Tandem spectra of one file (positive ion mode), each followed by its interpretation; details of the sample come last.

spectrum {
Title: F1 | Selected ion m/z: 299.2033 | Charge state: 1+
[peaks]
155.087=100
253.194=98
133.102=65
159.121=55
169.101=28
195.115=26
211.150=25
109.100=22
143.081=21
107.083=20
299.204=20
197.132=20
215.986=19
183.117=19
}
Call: Composition C20H27O2+; not identified further. Estimated probability 0.90. tR 3.7 min.
Possible structures for C20H28O3 [M+H-H2O]+ (probability): CC(C)c1ccc2c(c1)C(O)CC1C(C)(C(=O)O)CCCC21C: 0.30 | something else: 0.70

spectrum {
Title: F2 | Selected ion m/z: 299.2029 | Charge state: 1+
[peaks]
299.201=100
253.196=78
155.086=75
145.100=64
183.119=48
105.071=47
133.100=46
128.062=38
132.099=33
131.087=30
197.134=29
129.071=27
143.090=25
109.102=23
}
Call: Composition C20H27O2+; not identified further. Estimated probability 0.94. tR 4.0 min.

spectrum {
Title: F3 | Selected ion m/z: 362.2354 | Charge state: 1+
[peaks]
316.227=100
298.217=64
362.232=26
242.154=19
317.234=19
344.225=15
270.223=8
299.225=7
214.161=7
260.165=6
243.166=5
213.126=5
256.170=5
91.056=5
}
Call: Composition C21H32NO4+; not identified further. Estimated probability 0.91. tR 3.2 min.

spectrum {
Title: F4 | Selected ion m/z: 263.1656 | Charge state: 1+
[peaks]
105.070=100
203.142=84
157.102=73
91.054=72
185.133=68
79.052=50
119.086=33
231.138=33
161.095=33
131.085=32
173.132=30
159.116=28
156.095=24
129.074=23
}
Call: Composition C16H23O3+; not identified further. Estimated probability 0.98. tR 4.0 min.

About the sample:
Instrument: Maxis II HD Bruker q-TOF
Run type: standard
Study: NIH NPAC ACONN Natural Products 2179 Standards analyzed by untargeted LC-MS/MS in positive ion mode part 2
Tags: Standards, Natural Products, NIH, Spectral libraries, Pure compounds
